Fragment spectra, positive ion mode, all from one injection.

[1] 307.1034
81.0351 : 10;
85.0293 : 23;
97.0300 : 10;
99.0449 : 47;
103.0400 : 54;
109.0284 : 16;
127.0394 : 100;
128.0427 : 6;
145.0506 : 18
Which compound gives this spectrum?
Ion formula C12H19O9+; adduct and structure open. Estimated probability 1.00. It comes off at 2.7 min.
Peak formulas, by exact mass: 145.0506: C6H9O4+; 127.0394: C6H7O3+; 109.0284: C6H5O2+; 103.0400: C4H7O3+; 99.0449: C5H7O2+; 97.0300: C5H5O2+; 85.0293: C4H5O2+

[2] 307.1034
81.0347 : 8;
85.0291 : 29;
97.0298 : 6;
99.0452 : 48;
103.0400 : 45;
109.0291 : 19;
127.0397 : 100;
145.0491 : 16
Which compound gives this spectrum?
Ion formula C12H19O9+; adduct and structure open. Estimated probability 1.00. It comes off at 2.7 min.
Peak formulas, by exact mass: 127.0397: C6H7O3+; 109.0291: C6H5O2+; 103.0400: C4H7O3+; 99.0452: C5H7O2+; 97.0298: C5H5O2+; 85.0291: C4H5O2+; 81.0347: C5H5O+
Chance of each structure: CC(O)(CC(=O)O)CC(=O)OCC1OC(O)C(O)C(O)C1O as [M+H-H2O]+ (0.30); OCC1=CC(O)C(O)C(OC2C(CO)OC(O)C(O)C2O)O1 as [M+H-H2O]+ (0.04); CC(=O)OCC1OC(OC2COC(=O)C2)C(O)C(O)C1O as [M+H]+ (in silico) (0.04); none of these (0.62)

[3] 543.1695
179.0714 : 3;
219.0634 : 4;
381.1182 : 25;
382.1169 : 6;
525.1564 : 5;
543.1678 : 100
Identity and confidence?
Ion C22H32NaO14+, likely [M+Na]+ of C22H32O14; structure open. Estimated probability 0.97. It comes off at 2.8 min.
Peak formulas, by exact mass: 543.1678: precursor; 381.1182: C16H22NaO9+; 219.0634: C10H12NaO4+; 179.0714: C10H11O3+

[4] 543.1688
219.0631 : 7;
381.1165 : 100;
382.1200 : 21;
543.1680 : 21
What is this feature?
Ion C22H32NaO14+, likely [M+Na]+ of C22H32O14; structure open. Estimated probability 0.98. It comes off at 3.1 min.
Peak formulas, by exact mass: 543.1680: precursor; 381.1165: C16H22NaO9+; 219.0631: C10H12NaO4+

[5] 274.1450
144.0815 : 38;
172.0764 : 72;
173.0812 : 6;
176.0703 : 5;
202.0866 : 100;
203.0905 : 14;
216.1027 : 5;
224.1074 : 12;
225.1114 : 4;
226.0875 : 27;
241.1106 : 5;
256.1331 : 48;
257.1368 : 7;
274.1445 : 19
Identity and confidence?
Ion C16H20NO3+, likely [M+H]+ of C16H19NO3; structure open. Estimated probability 0.93. It comes off at 3.3 min.
Peak formulas, by exact mass: 274.1445: precursor; 256.1331: C16H18NO2+ (H2O lost); 226.0875: C14H12NO2+ (C2H8O lost); 224.1074: C15H14NO+ (CH6O2 lost); 216.1027: C13H14NO2+ (C3H6O lost); 202.0866: C12H12NO2+ (C4H8O lost); 172.0764: C11H10NO+; 144.0815: C10H10N+
Chance of each structure: COc1c(CC2OC2(C)C)c(=O)n(C)c2ccccc12 as [M+H]+ (0.14); Edulinine, COc1c(CC(O)C(C)(C)O)c(=O)n(C)c2ccccc12 as [M+H-H2O]+ (0.11); Orijanone, COc1c(CC(=O)C(C)C)c(=O)n(C)c2ccccc12 as [M+H]+ (0.11); COc1c2c(nc3c(C)cccc13)OC(C(C)(C)O)C2 as [M+H]+ (in silico) (0.06); none of these (0.58)

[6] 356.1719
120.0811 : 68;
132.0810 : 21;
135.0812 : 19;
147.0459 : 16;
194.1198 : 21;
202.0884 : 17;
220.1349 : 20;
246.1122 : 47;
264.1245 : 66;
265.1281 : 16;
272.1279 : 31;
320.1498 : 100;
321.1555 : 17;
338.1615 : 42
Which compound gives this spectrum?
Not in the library, but it fragments like a known compound (O=CC(NC(Cc1ccccc1)C(=O)O)C(O)C(O)C(O)CO) offset by +28.0313 = +C2H4. 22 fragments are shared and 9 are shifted. So [M+H]+ of C17H25NO7. Treat the relationship as a lead only. It comes off at 3.3 min.
Peak formulas, by exact mass: 338.1615: C17H24NO6+ (H2O lost); 320.1498: C17H22NO5+ (2 H2O lost); 272.1279: C16H18NO3+ (CH8O4 lost); 264.1245: C14H18NO4+ (C3H8O3 lost); 246.1122: C14H16NO3+; 220.1349: C13H18NO2+; 194.1198: C11H16NO2+; 135.0812: C9H11O+; 132.0810: C9H10N+; 120.0811: C8H10N+

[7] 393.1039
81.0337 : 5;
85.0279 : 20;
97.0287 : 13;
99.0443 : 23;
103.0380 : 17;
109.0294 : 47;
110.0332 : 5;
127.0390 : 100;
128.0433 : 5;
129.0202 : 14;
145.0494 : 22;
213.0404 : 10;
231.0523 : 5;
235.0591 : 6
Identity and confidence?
Ion formula C15H21O12+; adduct and structure open. Estimated probability 0.98. It comes off at 3.3 min.
Peak formulas, by exact mass: 231.0523: C9H11O7+; 213.0404: C9H9O6+; 145.0494: C6H9O4+; 127.0390: C6H7O3+; 109.0294: C6H5O2+; 99.0443: C5H7O2+; 97.0287: C5H5O2+; 85.0279: C4H5O2+; 81.0337: C5H5O+

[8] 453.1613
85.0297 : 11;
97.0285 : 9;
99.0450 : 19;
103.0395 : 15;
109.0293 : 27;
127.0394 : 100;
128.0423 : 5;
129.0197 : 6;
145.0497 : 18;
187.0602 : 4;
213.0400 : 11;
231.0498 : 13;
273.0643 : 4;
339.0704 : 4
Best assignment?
Ion C18H29O13+, likely [M+H]+ of C18H28O13; structure open. Likely class: Saccharolipids. Estimated probability 0.95. It comes off at 3.3 min.
Peak formulas, by exact mass: 231.0498: C9H11O7+; 213.0400: C9H9O6+; 187.0602: C8H11O5+; 145.0497: C6H9O4+; 129.0197: C5H5O4+; 127.0394: C6H7O3+; 109.0293: C6H5O2+; 103.0395: C4H7O3+; 99.0450: C5H7O2+; 97.0285: C5H5O2+; 85.0297: C4H5O2+

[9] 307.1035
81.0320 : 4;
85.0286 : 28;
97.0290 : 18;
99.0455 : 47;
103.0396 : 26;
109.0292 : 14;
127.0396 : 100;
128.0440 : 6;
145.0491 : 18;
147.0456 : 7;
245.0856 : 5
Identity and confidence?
Ion formula C12H19O9+; adduct and structure open. Estimated probability 1.00. It comes off at 3.4 min.
Peak formulas, by exact mass: 147.0456: C9H7O2+; 127.0396: C6H7O3+; 109.0292: C6H5O2+; 103.0396: C4H7O3+; 99.0455: C5H7O2+; 97.0290: C5H5O2+; 85.0286: C4H5O2+
Chance of each structure: CC(O)(CC(=O)O)CC(=O)OCC1OC(O)C(O)C(O)C1O as [M+H-H2O]+ (0.30); OCC1=CC(O)C(O)C(OC2C(CO)OC(O)C(O)C2O)O1 as [M+H-H2O]+ (0.04); CC(=O)OCC1OC(OC2COC(=O)C2)C(O)C(O)C1O as [M+H]+ (in silico) (0.04); none of these (0.62)

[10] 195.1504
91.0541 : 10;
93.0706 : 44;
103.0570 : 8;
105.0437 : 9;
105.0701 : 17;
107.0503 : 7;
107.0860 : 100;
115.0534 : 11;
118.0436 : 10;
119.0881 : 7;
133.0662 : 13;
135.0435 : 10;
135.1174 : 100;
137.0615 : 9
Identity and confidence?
Ion formula C11H19N2O+; adduct and structure open. Estimated probability 0.97. It comes off at 3.5 min.
Peak formulas, by exact mass: 135.1174: C10H15+ (CH4N2O lost); 107.0860: C8H11+ (C3H8N2O lost); 107.0503: C7H7O+ (C4H12N2 lost); 105.0701: C8H9+ (C3H10N2O lost); 93.0706: C7H9+; 91.0541: C7H7+

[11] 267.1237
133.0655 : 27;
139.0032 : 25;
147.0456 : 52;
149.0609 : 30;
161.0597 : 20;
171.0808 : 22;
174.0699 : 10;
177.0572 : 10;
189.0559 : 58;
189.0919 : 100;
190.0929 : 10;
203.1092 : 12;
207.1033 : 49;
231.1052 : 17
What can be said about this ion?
Ion C14H19O5+, likely [M+H]+ of C14H18O5; structure open. Estimated probability 0.94. It comes off at 3.5 min.
Peak formulas, by exact mass: 207.1033: C12H15O3+ (C2H4O2 lost); 189.0919: C12H13O2+ (C2H6O3 lost); 189.0559: C11H9O3+ (C3H10O2 lost); 171.0808: C12H11O+ (C2H8O4 lost); 161.0597: C10H9O2+; 149.0609: C9H9O2+; 147.0456: C9H7O2+; 133.0655: C9H9O+
Chance of each structure for C14H18O5 [M+H]+: CC(C)(O)C1Cc2c(ccc(CCC(=O)O)c2O)O1 (0.26); CC(C)(O)C1Cc2ccc(CCC(=O)O)c(O)c2O1 (0.20); CC(C)(O)C1Cc2cc(CCC(=O)O)c(O)cc2O1 (in silico) (0.04); CC1(C)Oc2cc(O)c(CCC(=O)O)cc2CC1O (0.04); none of these (0.46)

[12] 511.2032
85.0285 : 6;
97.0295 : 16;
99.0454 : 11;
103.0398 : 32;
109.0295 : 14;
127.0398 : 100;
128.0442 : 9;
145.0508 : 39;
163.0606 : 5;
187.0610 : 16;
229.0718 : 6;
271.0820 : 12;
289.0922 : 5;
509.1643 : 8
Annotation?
Ion C21H35O14+, likely [M+H]+ of C21H34O14; structure open. Likely class: Saccharolipids. Estimated probability 0.97. It comes off at 3.6 min.
Peak formulas, by exact mass: 289.0922: C12H17O8+; 271.0820: C12H15O7+; 229.0718: C10H13O6+; 187.0610: C8H11O5+; 163.0606: C6H11O5+; 145.0508: C6H9O4+; 127.0398: C6H7O3+; 109.0295: C6H5O2+; 103.0398: C4H7O3+; 99.0454: C5H7O2+; 97.0295: C5H5O2+; 85.0285: C4H5O2+

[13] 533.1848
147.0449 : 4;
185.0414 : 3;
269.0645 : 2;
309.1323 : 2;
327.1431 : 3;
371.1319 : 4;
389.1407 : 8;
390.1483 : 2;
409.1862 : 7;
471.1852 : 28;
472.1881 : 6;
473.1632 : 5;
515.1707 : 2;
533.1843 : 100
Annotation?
Ion C21H34NaO14+, likely [M+Na]+ of C21H34O14; structure open. Estimated probability 0.97. It comes off at 3.6 min.
Peak formulas, by exact mass: 533.1843: precursor; 473.1632: C19H30NaO12+ (C2H4O2 lost); 471.1852: C20H32NaO11+ (CH2O3 lost); 409.1862: C19H30NaO8+; 371.1319: C15H24NaO9+; 327.1431: C14H24NaO7+; 309.1323: C14H22NaO6+; 269.0645: C10H14NaO7+; 147.0449: C9H7O2+

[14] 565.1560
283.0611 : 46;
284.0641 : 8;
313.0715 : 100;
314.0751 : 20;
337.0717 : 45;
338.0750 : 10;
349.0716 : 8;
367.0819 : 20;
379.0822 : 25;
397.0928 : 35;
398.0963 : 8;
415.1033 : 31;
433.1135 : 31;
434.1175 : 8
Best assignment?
Ion C26H29O14+, likely [M+H]+ of C26H28O14; structure open. Estimated probability 0.94. It comes off at 3.7 min.
Peak formulas, by exact mass: 433.1135: C21H21O10+; 415.1033: C21H19O9+; 397.0928: C21H17O8+; 367.0819: C20H15O7+; 337.0717: C19H13O6+; 313.0715: C17H13O6+; 283.0611: C16H11O5+
Chance of each structure for C26H28O14 [M+H]+: O=c1cc(-c2ccc(O)cc2)oc2c(C3OC(CO)C(O)C(O)C3OC3OCC(O)C(O)C3O)c(O)cc(O)c12 (0.34); Isovitexin 2''-O-arabinoside, O=c1cc(-c2ccc(O)cc2)oc2cc(O)c(C3OC(CO)C(O)C(O)C3OC3OCC(O)C(O)C3O)c(O)c12 (0.13); none of these (0.53)

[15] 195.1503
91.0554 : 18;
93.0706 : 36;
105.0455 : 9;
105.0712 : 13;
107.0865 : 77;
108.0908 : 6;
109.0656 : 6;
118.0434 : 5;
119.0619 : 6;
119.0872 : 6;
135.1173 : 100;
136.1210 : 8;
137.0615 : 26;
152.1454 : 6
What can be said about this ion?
Ion formula C11H19N2O+; adduct and structure open. Estimated probability 0.97. It comes off at 3.7 min.
Peak formulas, by exact mass: 135.1173: C10H15+ (CH4N2O lost); 109.0656: C7H9O+ (C4H10N2 lost); 107.0865: C8H11+ (C3H8N2O lost); 105.0712: C8H9+ (C3H10N2O lost); 105.0455: C6H5N2+ (C5H14O lost); 93.0706: C7H9+; 91.0554: C7H7+

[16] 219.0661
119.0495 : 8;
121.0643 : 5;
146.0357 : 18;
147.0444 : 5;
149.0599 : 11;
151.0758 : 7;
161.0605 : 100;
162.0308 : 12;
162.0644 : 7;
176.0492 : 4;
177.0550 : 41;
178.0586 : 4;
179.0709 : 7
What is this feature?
Ion formula C12H11O4+; adduct and structure open. Estimated probability 0.99. It comes off at 3.8 min.
Peak formulas, by exact mass: 177.0550: C10H9O3+ (C2H2O lost); 161.0605: C10H9O2+ (C2H2O2 lost); 149.0599: C9H9O2+ (C3H2O2 lost); 147.0444: C9H7O2+ (C3H4O2 lost); 119.0495: C8H7O+

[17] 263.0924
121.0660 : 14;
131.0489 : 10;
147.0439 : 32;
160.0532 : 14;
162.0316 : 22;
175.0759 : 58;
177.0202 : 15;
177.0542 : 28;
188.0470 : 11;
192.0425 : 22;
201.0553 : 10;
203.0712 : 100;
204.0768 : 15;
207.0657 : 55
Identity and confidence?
Ion formula C14H15O5+; adduct and structure open. Estimated probability 1.00. It comes off at 3.9 min.
Peak formulas, by exact mass: 207.0657: C11H11O4+ (C3H4O lost); 203.0712: C12H11O3+ (C2H4O2 lost); 201.0553: C12H9O3+ (C2H6O2 lost); 192.0425: C10H8O4+•; 188.0470: C11H8O3+•; 177.0202: C9H5O4+ (C5H10O lost); 175.0759: C11H11O2+ (C3H4O3 lost); 162.0316: C9H6O3+•; 160.0532: C10H8O2+•; 147.0439: C9H7O2+; 131.0489: C9H7O+; 121.0660: C8H9O+

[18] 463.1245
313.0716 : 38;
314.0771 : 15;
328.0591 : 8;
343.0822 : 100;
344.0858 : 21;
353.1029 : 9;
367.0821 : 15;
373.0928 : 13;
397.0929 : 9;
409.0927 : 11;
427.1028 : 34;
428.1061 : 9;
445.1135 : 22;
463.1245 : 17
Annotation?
C22H22O11, [M+H]+: Scoparin or an isomer (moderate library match). COc1cc(-c2cc(=O)c3c(O)cc(O)c(C4OC(CO)C(O)C(O)C4O)c3o2)ccc1O The spectrum does not separate it from Isoscoparin (COc1cc(-c2cc(=O)c3c(O)c(C4OC(CO)C(O)C(O)C4O)c(O)cc3o2)ccc1O). Belongs to Phenylpropanoids and polyketides / Flavonoids. It comes off at 3.9 min.
Peak formulas, by exact mass: 463.1245: precursor; 445.1135: C22H21O10+ (H2O lost); 427.1028: C22H19O9+ (2 H2O lost); 409.0927: C22H17O8+ (3 H2O lost); 397.0929: C21H17O8+ (CH6O3 lost); 373.0928: C19H17O8+ (C3H6O3 lost); 367.0821: C20H15O7+ (C2H8O4 lost); 353.1029: C20H17O6+; 343.0822: C18H15O7+; 313.0716: C17H13O6+

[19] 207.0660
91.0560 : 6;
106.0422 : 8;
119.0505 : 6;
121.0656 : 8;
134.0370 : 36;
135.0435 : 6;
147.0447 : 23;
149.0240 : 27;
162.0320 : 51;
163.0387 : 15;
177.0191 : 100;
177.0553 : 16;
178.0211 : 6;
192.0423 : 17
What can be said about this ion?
Ion formula C11H11O4+; adduct and structure open. Estimated probability 1.00. It comes off at 3.9 min.
Peak formulas, by exact mass: 192.0423: C10H8O4+•; 177.0553: C10H9O3+ (CH2O lost); 177.0191: C9H5O4+ (C2H6 lost); 162.0320: C9H6O3+•; 149.0240: C8H5O3+ (C3H6O lost); 147.0447: C9H7O2+ (C2H4O2 lost); 134.0370: C8H6O2+•; 121.0656: C8H9O+ (C3H2O3 lost); 119.0505: C8H7O+ (C3H4O3 lost)

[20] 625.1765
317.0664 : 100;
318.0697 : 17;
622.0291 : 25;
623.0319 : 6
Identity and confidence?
isorhamnetin-3-O-rutinoside, C28H32O16, [M+H]+, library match (level 2). SMILES COc1cc(-c2oc3cc(O)cc(O)c3c(=O)c2OC2OC(COC3OC(C)C(O)C(O)C3O)C(O)C(O)C2O)ccc1O The isomer Isorhamnetin 3-O-neohesperidoside (COc1cc(-c2oc3cc(O)cc(O)c3c(=O)c2OC2OC(CO)C(O)C(O)C2OC2OC(C)C(O)C(O)C2O)ccc1O) fits about as well. Compound class: Flavonoids. It comes off at 4.0 min.
Peak formulas, by exact mass: 317.0664: C16H13O7+

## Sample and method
Source given for the study: food metagenome
Acquired on: maXis
Extract: ethanol-water (19:1)
Method: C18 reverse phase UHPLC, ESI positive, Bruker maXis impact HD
Food category: food_source_plant
Material: Lime_raw
Setting: solid material, frozen
Study: GFOP - Food - Beverage - Data set 1
Tags: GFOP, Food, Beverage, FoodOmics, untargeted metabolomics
